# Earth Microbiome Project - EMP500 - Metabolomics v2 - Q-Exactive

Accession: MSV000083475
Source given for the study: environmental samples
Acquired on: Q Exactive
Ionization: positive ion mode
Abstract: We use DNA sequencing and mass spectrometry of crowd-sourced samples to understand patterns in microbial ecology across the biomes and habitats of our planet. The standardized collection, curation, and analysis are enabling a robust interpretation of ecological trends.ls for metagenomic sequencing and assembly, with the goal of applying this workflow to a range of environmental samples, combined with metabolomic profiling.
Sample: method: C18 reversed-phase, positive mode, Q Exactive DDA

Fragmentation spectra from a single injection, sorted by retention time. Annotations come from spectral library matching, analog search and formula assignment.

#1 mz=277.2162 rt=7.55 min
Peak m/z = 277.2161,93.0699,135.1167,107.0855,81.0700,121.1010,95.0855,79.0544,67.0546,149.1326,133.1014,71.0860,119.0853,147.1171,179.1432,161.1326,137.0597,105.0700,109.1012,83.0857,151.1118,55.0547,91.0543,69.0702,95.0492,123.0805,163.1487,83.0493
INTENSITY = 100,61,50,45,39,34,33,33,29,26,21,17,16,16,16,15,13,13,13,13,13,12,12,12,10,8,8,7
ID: Ion formula C18H29O2+; adduct and structure open.
Peak formulas, by exact mass: 55.0547: C4H7+; 67.0546: C5H7+; 69.0702: C5H9+; 71.0860: C5H11+; 79.0544: C6H7+ (C12H22O2 lost); 81.0700: C6H9+ (C12H20O2 lost); 83.0493: C5H7O+ (C13H22O lost); 83.0857: C6H11+ (C12H18O2 lost); 91.0543: C7H7+ (C11H22O2 lost); 93.0699: C7H9+ (C11H20O2 lost); 95.0492: C6H7O+ (C12H22O lost); 95.0855: C7H11+ (C11H18O2 lost); 105.0700: C8H9+ (C10H20O2 lost); 107.0855: C8H11+ (C10H18O2 lost); 109.1012: C8H13+ (C10H16O2 lost); 119.0853: C9H11+ (C9H18O2 lost); 121.1010: C9H13+ (C9H16O2 lost); 123.0805: C8H11O+ (C10H18O lost); 133.1014: C10H13+ (C8H16O2 lost); 135.1167: C10H15+ (C8H14O2 lost); 137.0597: C8H9O2+ (C10H20 lost); 147.1171: C11H15+ (C7H14O2 lost); 149.1326: C11H17+ (C7H12O2 lost); 151.1118: C10H15O+ (C8H14O lost); 161.1326: C12H17+ (C6H12O2 lost); 163.1487: C12H19+ (C6H10O2 lost); 179.1432: C12H19O+ (C6H10O lost); 277.2161: C18H29O2+ precursor

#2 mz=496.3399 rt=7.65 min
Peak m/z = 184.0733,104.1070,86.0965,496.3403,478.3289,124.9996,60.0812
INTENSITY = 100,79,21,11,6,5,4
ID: Fragments are those of a lysophosphatidylcholine. Mass fits LPC 16:0, C24H50NO7P, as [M+H]+.
Peak formulas, by exact mass: 60.0812: C3H10N+; 86.0965: C5H12N+; 104.1070: C5H14NO+; 124.9996: C2H6O4P+; 184.0733: C5H15NO4P+; 478.3289: C24H49NO6P+ (H2O lost); 496.3403: C24H51NO7P+ precursor

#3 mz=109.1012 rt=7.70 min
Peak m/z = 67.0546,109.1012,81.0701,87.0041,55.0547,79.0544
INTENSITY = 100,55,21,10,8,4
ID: Ion formula C8H13+; adduct and structure open. May be an in-source fragment.
Peak formulas, by exact mass: 55.0547: C4H7+ (C4H6 lost); 67.0546: C5H7+ (C3H6 lost); 79.0544: C6H7+ (C2H6 lost); 81.0701: C6H9+ (C2H4 lost); 109.1012: C8H13+ precursor

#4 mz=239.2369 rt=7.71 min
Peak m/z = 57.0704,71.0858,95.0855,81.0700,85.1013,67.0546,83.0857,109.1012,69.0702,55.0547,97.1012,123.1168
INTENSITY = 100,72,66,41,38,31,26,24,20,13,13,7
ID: Ion formula C16H31O+; adduct and structure open. Likely class: Fatty Acyls.
Peak formulas, by exact mass: 55.0547: C4H7+ (C12H24O lost); 57.0704: C4H9+ (C12H22O lost); 67.0546: C5H7+ (C11H24O lost); 69.0702: C5H9+ (C11H22O lost); 71.0858: C5H11+ (C11H20O lost); 81.0700: C6H9+ (C10H22O lost); 83.0857: C6H11+ (C10H20O lost); 85.1013: C6H13+ (C10H18O lost); 95.0855: C7H11+ (C9H20O lost); 97.1012: C7H13+ (C9H18O lost); 109.1012: C8H13+ (C8H18O lost); 123.1168: C9H15+ (C7H16O lost)

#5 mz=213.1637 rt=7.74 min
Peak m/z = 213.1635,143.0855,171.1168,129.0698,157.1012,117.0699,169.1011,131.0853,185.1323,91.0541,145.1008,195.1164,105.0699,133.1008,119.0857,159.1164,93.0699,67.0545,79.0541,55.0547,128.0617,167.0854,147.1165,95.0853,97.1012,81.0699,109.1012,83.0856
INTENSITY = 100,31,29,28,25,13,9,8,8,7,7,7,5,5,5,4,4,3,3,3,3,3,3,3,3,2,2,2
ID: Ion formula C16H21+; adduct and structure open.
Peak formulas, by exact mass: 55.0547: C4H7+ (C12H14 lost); 67.0545: C5H7+ (C11H14 lost); 79.0541: C6H7+ (C10H14 lost); 81.0699: C6H9+ (C10H12 lost); 83.0856: C6H11+ (C10H10 lost); 91.0541: C7H7+ (C9H14 lost); 93.0699: C7H9+ (C9H12 lost); 95.0853: C7H11+ (C9H10 lost); 97.1012: C7H13+ (C9H8 lost); 105.0699: C8H9+ (C8H12 lost); 109.1012: C8H13+ (C8H8 lost); 117.0699: C9H9+ (C7H12 lost); 119.0857: C9H11+ (C7H10 lost); 129.0698: C10H9+ (C6H12 lost); 131.0853: C10H11+ (C6H10 lost); 133.1008: C10H13+ (C6H8 lost); 143.0855: C11H11+ (C5H10 lost); 145.1008: C11H13+ (C5H8 lost); 147.1165: C11H15+ (C5H6 lost); 157.1012: C12H13+ (C4H8 lost); 159.1164: C12H15+ (C4H6 lost); 169.1011: C13H13+ (C3H8 lost); 171.1168: C13H15+ (C3H6 lost); 185.1323: C14H17+ (C2H4 lost); 213.1635: C16H21+ precursor

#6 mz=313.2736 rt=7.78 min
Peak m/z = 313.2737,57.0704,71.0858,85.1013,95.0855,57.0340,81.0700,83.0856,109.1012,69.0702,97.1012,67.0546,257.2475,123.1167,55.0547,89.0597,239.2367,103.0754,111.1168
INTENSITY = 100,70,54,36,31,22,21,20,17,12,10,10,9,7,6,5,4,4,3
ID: Ion formula C19H37O3+; adduct and structure open. Likely class: Glycerolipids.
Peak formulas, by exact mass: 55.0547: C4H7+; 57.0340: C3H5O+; 57.0704: C4H9+; 67.0546: C5H7+; 69.0702: C5H9+; 71.0858: C5H11+; 81.0700: C6H9+; 83.0856: C6H11+; 85.1013: C6H13+; 95.0855: C7H11+; 97.1012: C7H13+; 103.0754: C5H11O2+; 109.1012: C8H13+; 111.1168: C8H15+; 123.1167: C9H15+ (C10H22O3 lost); 239.2367: C16H31O+ (C3H6O2 lost); 257.2475: C16H33O2+ (C3H4O lost); 313.2737: C19H37O3+ precursor

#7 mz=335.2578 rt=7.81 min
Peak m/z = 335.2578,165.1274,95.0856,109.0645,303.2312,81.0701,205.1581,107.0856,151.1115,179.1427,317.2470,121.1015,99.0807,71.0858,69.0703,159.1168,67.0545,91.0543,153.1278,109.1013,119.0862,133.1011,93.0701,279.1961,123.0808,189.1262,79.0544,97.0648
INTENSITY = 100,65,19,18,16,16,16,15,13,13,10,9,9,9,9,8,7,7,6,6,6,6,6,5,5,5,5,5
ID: Ion formula C21H35O3+; adduct and structure open. May be an in-source fragment.
Peak formulas, by exact mass: 67.0545: C5H7+; 69.0703: C5H9+; 71.0858: C5H11+; 79.0544: C6H7+; 81.0701: C6H9+; 91.0543: C7H7+; 93.0701: C7H9+; 95.0856: C7H11+; 97.0648: C6H9O+; 99.0807: C6H11O+; 107.0856: C8H11+; 109.0645: C7H9O+; 109.1013: C8H13+; 119.0862: C9H11+; 121.1015: C9H13+; 123.0808: C8H11O+; 133.1011: C10H13+; 151.1115: C10H15O+ (C11H20O2 lost); 153.1278: C10H17O+ (C11H18O2 lost); 159.1168: C12H15+ (C9H20O3 lost); 165.1274: C11H17O+ (C10H18O2 lost); 179.1427: C12H19O+ (C9H16O2 lost); 205.1581: C14H21O+ (C7H14O2 lost); 279.1961: C17H27O3+ (C4H8 lost); 303.2312: C20H31O2+ (CH4O lost); 317.2470: C21H33O2+ (H2O lost); 335.2578: C21H35O3+ precursor

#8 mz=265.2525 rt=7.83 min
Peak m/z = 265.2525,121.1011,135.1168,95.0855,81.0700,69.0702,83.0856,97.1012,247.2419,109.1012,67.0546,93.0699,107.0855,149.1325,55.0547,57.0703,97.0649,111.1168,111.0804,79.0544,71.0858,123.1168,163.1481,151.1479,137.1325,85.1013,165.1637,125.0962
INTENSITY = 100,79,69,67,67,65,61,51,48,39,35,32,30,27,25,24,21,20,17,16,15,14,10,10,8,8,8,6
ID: Ion formula C18H33O+; adduct and structure open. Likely class: Fatty Acyls.
Peak formulas, by exact mass: 55.0547: C4H7+; 57.0703: C4H9+; 67.0546: C5H7+ (C13H26O lost); 69.0702: C5H9+ (C13H24O lost); 71.0858: C5H11+ (C13H22O lost); 79.0544: C6H7+ (C12H26O lost); 81.0700: C6H9+ (C12H24O lost); 83.0856: C6H11+ (C12H22O lost); 85.1013: C6H13+ (C12H20O lost); 93.0699: C7H9+ (C11H24O lost); 95.0855: C7H11+ (C11H22O lost); 97.0649: C6H9O+ (C12H24 lost); 97.1012: C7H13+ (C11H20O lost); 107.0855: C8H11+ (C10H22O lost); 109.1012: C8H13+ (C10H20O lost); 111.0804: C7H11O+ (C11H22 lost); 111.1168: C8H15+ (C10H18O lost); 121.1011: C9H13+ (C9H20O lost); 123.1168: C9H15+ (C9H18O lost); 125.0962: C8H13O+ (C10H20 lost); 135.1168: C10H15+ (C8H18O lost); 137.1325: C10H17+ (C8H16O lost); 149.1325: C11H17+ (C7H16O lost); 151.1479: C11H19+ (C7H14O lost); 163.1481: C12H19+ (C6H14O lost); 165.1637: C12H21+ (C6H12O lost); 247.2419: C18H31+ (H2O lost); 265.2525: C18H33O+ precursor

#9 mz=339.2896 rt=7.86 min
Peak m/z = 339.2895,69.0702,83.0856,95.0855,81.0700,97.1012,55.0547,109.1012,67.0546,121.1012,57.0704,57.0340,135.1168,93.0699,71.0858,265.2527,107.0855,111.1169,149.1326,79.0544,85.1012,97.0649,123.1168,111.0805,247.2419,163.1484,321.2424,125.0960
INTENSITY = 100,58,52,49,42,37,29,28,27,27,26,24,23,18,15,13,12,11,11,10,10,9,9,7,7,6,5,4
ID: Ion formula C21H39O3+; adduct and structure open. Likely class: Glycerolipids.
Peak formulas, by exact mass: 55.0547: C4H7+; 57.0340: C3H5O+; 57.0704: C4H9+; 67.0546: C5H7+; 69.0702: C5H9+; 71.0858: C5H11+; 79.0544: C6H7+; 81.0700: C6H9+; 83.0856: C6H11+; 85.1012: C6H13+; 93.0699: C7H9+; 95.0855: C7H11+; 97.0649: C6H9O+; 97.1012: C7H13+; 107.0855: C8H11+; 109.1012: C8H13+; 111.0805: C7H11O+; 111.1169: C8H15+; 121.1012: C9H13+; 123.1168: C9H15+; 125.0960: C8H13O+; 135.1168: C10H15+; 149.1326: C11H17+ (C10H22O3 lost); 163.1484: C12H19+ (C9H20O3 lost); 247.2419: C18H31+ (C3H8O3 lost); 265.2527: C18H33O+ (C3H6O2 lost); 339.2895: C21H39O3+ precursor

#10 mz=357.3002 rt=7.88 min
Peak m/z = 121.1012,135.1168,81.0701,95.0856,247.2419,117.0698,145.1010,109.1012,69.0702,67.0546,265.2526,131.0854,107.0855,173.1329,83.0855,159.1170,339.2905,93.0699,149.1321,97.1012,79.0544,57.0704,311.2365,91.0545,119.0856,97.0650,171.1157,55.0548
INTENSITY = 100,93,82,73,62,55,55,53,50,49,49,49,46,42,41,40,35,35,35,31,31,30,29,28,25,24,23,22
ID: Lipid MG 18:1 (C21H40O4, [M+H]+); chains and positions are not fixed.
Peak formulas, by exact mass: 55.0548: C4H7+; 57.0704: C4H9+; 67.0546: C5H7+; 69.0702: C5H9+; 79.0544: C6H7+; 81.0701: C6H9+; 83.0855: C6H11+; 91.0545: C7H7+; 93.0699: C7H9+; 95.0856: C7H11+; 97.0650: C6H9O+; 97.1012: C7H13+; 107.0855: C8H11+; 109.1012: C8H13+; 117.0698: C9H9+; 119.0856: C9H11+; 121.1012: C9H13+; 131.0854: C10H11+; 135.1168: C10H15+; 145.1010: C11H13+; 149.1321: C11H17+; 159.1170: C12H15+ (C9H26O4 lost); 173.1329: C13H17+ (C8H24O4 lost); 247.2419: C18H31+ (C3H10O4 lost); 265.2526: C18H33O+ (C3H8O3 lost); 339.2905: C21H39O3+ (H2O lost)

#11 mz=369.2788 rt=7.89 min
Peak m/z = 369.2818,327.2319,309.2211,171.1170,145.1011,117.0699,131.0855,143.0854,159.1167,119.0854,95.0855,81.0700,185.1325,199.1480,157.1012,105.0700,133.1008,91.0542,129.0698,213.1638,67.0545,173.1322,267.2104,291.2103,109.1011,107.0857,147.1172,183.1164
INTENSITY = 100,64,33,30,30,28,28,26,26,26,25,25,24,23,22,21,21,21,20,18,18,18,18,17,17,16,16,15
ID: Unassigned.

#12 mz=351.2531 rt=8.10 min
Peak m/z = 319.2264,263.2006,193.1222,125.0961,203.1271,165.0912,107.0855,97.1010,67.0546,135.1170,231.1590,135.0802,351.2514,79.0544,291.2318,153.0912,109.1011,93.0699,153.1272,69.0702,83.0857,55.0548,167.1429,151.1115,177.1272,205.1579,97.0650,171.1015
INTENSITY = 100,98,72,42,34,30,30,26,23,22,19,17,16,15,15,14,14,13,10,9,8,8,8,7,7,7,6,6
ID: Ion formula C21H35O4+; adduct and structure open.
Peak formulas, by exact mass: 55.0548: C4H7+; 67.0546: C5H7+; 69.0702: C5H9+; 79.0544: C6H7+; 83.0857: C6H11+; 93.0699: C7H9+; 97.0650: C6H9O+; 97.1010: C7H13+; 107.0855: C8H11+; 109.1011: C8H13+; 125.0961: C8H13O+; 135.0802: C9H11O+; 135.1170: C10H15+; 151.1115: C10H15O+; 153.0912: C9H13O2+ (C12H22O2 lost); 153.1272: C10H17O+ (C11H18O3 lost); 165.0912: C10H13O2+ (C11H22O2 lost); 167.1429: C11H19O+ (C10H16O3 lost); 171.1015: C9H15O3+ (C12H20O lost); 177.1272: C12H17O+ (C9H18O3 lost); 193.1222: C12H17O2+ (C9H18O2 lost); 203.1271: C10H19O4+ (C11H16 lost); 205.1579: C14H21O+ (C7H14O3 lost); 231.1590: C12H23O4+ (C9H12 lost); 263.2006: C17H27O2+ (C4H8O2 lost); 291.2318: C19H31O2+ (C2H4O2 lost); 319.2264: C20H31O3+ (CH4O lost); 351.2514: C21H35O4+ precursor

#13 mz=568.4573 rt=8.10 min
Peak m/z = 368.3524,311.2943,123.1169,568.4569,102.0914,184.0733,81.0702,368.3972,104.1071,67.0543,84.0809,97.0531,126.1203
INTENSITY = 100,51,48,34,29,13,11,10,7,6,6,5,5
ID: Ion formula C33H62NO6+; adduct and structure open. Likely class: Fatty Acyls.
Peak formulas, by exact mass: 67.0543: C5H7+; 81.0702: C6H9+; 84.0809: C5H10N+; 102.0914: C5H12NO+; 104.1071: C5H14NO+; 123.1169: C9H15+; 184.0733: C9H12O4+•; 311.2943: C20H39O2+; 368.3524: C23H46NO2+; 568.4569: C33H62NO6+ precursor

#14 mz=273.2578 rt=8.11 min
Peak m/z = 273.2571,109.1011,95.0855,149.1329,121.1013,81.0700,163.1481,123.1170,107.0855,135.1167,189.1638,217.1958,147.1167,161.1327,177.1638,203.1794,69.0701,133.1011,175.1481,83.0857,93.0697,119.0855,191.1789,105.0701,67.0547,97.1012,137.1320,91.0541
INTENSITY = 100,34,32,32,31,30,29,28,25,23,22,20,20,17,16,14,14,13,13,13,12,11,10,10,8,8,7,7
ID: Ion formula C20H33+; adduct and structure open.
Peak formulas, by exact mass: 67.0547: C5H7+; 69.0701: C5H9+; 81.0700: C6H9+ (C14H24 lost); 83.0857: C6H11+ (C14H22 lost); 91.0541: C7H7+ (C13H26 lost); 93.0697: C7H9+ (C13H24 lost); 95.0855: C7H11+ (C13H22 lost); 97.1012: C7H13+ (C13H20 lost); 105.0701: C8H9+ (C12H24 lost); 107.0855: C8H11+ (C12H22 lost); 109.1011: C8H13+ (C12H20 lost); 119.0855: C9H11+ (C11H22 lost); 121.1013: C9H13+ (C11H20 lost); 123.1170: C9H15+ (C11H18 lost); 133.1011: C10H13+ (C10H20 lost); 135.1167: C10H15+ (C10H18 lost); 137.1320: C10H17+ (C10H16 lost); 147.1167: C11H15+ (C9H18 lost); 149.1329: C11H17+ (C9H16 lost); 161.1327: C12H17+ (C8H16 lost); 163.1481: C12H19+ (C8H14 lost); 175.1481: C13H19+ (C7H14 lost); 177.1638: C13H21+ (C7H12 lost); 189.1638: C14H21+ (C6H12 lost); 191.1789: C14H23+ (C6H10 lost); 203.1794: C15H23+ (C5H10 lost); 217.1958: C16H25+ (C4H8 lost); 273.2571: C20H33+ precursor

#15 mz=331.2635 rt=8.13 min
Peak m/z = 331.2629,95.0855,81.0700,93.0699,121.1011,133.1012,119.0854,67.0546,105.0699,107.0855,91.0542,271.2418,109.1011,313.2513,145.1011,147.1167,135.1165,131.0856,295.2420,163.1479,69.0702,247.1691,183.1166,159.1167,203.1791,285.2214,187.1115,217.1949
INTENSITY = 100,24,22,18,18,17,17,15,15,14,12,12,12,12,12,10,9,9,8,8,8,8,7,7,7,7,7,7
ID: Ion formula C22H35O2+; adduct and structure open.
Peak formulas, by exact mass: 67.0546: C5H7+; 69.0702: C5H9+; 81.0700: C6H9+; 91.0542: C7H7+; 93.0699: C7H9+; 95.0855: C7H11+; 105.0699: C8H9+; 107.0855: C8H11+; 109.1011: C8H13+; 119.0854: C9H11+; 121.1011: C9H13+; 131.0856: C10H11+; 133.1012: C10H13+ (C12H22O2 lost); 135.1165: C10H15+ (C12H20O2 lost); 145.1011: C11H13+ (C11H22O2 lost); 147.1167: C11H15+ (C11H20O2 lost); 159.1167: C12H15+ (C10H20O2 lost); 163.1479: C12H19+ (C10H16O2 lost); 187.1115: C13H15O+ (C9H20O lost); 203.1791: C15H23+ (C7H12O2 lost); 217.1949: C16H25+ (C6H10O2 lost); 247.1691: C16H23O2+ (C6H12 lost); 271.2418: C20H31+ (C2H4O2 lost); 285.2214: C20H29O+ (C2H6O lost); 295.2420: C22H31+ (2 H2O lost); 313.2513: C22H33O+ (H2O lost); 331.2629: C22H35O2+ precursor

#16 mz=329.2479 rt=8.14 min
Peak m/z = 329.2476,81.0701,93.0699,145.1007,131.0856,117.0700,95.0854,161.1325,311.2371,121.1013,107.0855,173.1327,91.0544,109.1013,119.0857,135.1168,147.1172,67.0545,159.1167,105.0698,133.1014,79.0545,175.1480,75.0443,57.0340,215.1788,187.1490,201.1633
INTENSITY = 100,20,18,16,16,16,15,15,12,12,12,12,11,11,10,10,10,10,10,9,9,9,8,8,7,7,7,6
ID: Ion formula C22H33O2+; adduct and structure open.
Peak formulas, by exact mass: 57.0340: C3H5O+; 67.0545: C5H7+; 75.0443: C3H7O2+; 79.0545: C6H7+; 81.0701: C6H9+; 91.0544: C7H7+; 93.0699: C7H9+; 95.0854: C7H11+; 105.0698: C8H9+; 107.0855: C8H11+; 109.1013: C8H13+; 117.0700: C9H9+; 119.0857: C9H11+; 121.1013: C9H13+; 131.0856: C10H11+ (C12H22O2 lost); 133.1014: C10H13+ (C12H20O2 lost); 135.1168: C10H15+ (C12H18O2 lost); 145.1007: C11H13+ (C11H20O2 lost); 147.1172: C11H15+ (C11H18O2 lost); 159.1167: C12H15+ (C10H18O2 lost); 161.1325: C12H17+ (C10H16O2 lost); 173.1327: C13H17+ (C9H16O2 lost); 175.1480: C13H19+ (C9H14O2 lost); 187.1490: C14H19+ (C8H14O2 lost); 201.1633: C15H21+ (C7H12O2 lost); 215.1788: C16H23+ (C6H10O2 lost); 311.2371: C22H31O+ (H2O lost); 329.2476: C22H33O2+ precursor

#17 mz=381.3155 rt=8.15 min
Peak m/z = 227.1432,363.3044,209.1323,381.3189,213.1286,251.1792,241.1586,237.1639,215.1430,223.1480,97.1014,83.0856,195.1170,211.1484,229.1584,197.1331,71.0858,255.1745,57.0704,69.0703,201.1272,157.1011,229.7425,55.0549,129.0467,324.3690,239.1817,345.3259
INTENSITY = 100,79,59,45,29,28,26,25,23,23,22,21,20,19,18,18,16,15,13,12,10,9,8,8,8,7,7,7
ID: Ion formula C27H41O+; adduct and structure open.
Peak formulas, by exact mass: 55.0549: C4H7+; 57.0704: C4H9+; 69.0703: C5H9+; 71.0858: C5H11+; 83.0856: C6H11+; 97.1014: C7H13+; 157.1011: C12H13+; 195.1170: C15H15+ (C12H26O lost); 197.1331: C15H17+ (C12H24O lost); 201.1272: C14H17O+ (C13H24 lost); 209.1323: C16H17+ (C11H24O lost); 211.1484: C16H19+ (C11H22O lost); 215.1430: C15H19O+ (C12H22 lost); 223.1480: C17H19+ (C10H22O lost); 227.1432: C16H19O+ (C11H22 lost); 229.1584: C16H21O+ (C11H20 lost); 237.1639: C18H21+ (C9H20O lost); 241.1586: C17H21O+ (C10H20 lost); 251.1792: C19H23+ (C8H18O lost); 255.1745: C18H23O+ (C9H18 lost); 363.3044: C27H39+ (H2O lost); 381.3189: C27H41O+ precursor

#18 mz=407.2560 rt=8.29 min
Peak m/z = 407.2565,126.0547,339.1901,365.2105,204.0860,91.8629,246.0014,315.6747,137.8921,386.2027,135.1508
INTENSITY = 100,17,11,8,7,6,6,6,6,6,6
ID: Not annotated.

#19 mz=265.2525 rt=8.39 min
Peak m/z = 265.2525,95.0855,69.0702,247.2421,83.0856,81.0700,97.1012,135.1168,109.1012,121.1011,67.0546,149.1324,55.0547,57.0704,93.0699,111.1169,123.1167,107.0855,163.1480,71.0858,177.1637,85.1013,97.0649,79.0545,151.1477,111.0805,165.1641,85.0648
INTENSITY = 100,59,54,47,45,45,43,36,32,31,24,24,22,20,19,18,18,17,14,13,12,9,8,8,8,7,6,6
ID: [M+H-H2O]+ of FA 18:1, C18H34O2; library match, given at the level the spectrum supports. (fatty acid).
Peak formulas, by exact mass: 55.0547: C4H7+; 57.0704: C4H9+; 67.0546: C5H7+ (C13H26O lost); 69.0702: C5H9+ (C13H24O lost); 71.0858: C5H11+ (C13H22O lost); 79.0545: C6H7+ (C12H26O lost); 81.0700: C6H9+ (C12H24O lost); 83.0856: C6H11+ (C12H22O lost); 85.0648: C5H9O+ (C13H24 lost); 85.1013: C6H13+ (C12H20O lost); 93.0699: C7H9+ (C11H24O lost); 95.0855: C7H11+ (C11H22O lost); 97.0649: C6H9O+ (C12H24 lost); 97.1012: C7H13+ (C11H20O lost); 107.0855: C8H11+ (C10H22O lost); 109.1012: C8H13+ (C10H20O lost); 111.0805: C7H11O+ (C11H22 lost); 111.1169: C8H15+ (C10H18O lost); 121.1011: C9H13+ (C9H20O lost); 123.1167: C9H15+ (C9H18O lost); 135.1168: C10H15+ (C8H18O lost); 149.1324: C11H17+ (C7H16O lost); 151.1477: C11H19+ (C7H14O lost); 163.1480: C12H19+ (C6H14O lost); 165.1641: C12H21+ (C6H12O lost); 177.1637: C13H21+ (C5H12O lost); 247.2421: C18H31+ (H2O lost); 265.2525: C18H33O+ precursor

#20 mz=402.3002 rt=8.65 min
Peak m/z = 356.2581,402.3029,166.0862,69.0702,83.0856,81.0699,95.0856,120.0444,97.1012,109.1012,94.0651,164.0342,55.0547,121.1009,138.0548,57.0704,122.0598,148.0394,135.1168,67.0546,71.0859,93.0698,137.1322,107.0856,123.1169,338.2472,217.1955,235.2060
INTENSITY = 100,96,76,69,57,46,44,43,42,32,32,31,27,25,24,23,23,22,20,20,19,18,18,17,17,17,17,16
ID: Unknown.

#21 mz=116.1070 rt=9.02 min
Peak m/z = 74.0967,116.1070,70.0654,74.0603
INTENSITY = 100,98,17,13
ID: Ion formula C6H14NO+; adduct and structure open.
Peak formulas, by exact mass: 70.0654: C4H8N+ (C2H6O lost); 74.0603: C3H8NO+ (C3H6 lost); 74.0967: C4H12N+ (C2H2O lost); 116.1070: C6H14NO+ precursor

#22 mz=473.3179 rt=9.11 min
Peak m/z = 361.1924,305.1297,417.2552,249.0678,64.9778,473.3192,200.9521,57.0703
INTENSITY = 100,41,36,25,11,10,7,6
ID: C29H46O3P+; most likely C29H45O3P as [M+H]+. No structure assigned. Likely class: Benzene and substituted derivatives.
Structure candidates for C29H45O3P [M+H]+, most likely first: 0.25 CC(C)(C)c1ccc(OP(C)(=O)Oc2ccc(C(C)(C)C)cc2C(C)(C)C)c(C(C)(C)C)c1; 0.14 bis(2,4-ditert-butylphenyl) methyl phosphite, COP(Oc1ccc(C(C)(C)C)cc1C(C)(C)C)Oc1ccc(C(C)(C)C)cc1C(C)(C)C; 0.11 Cc1cc(C(C)(C)C)c(OP(O)Oc2ccc(C(C)(C)C)cc2C(C)(C)C)c(C(C)(C)C)c1; 0.50 none of these
Peak formulas, by exact mass: 57.0703: C4H9+; 249.0678: C13H14O3P+; 305.1297: C17H22O3P+ (C12H24 lost); 361.1924: C21H30O3P+ (C8H16 lost); 417.2552: C25H38O3P+ (C4H8 lost); 473.3192: C29H46O3P+ precursor
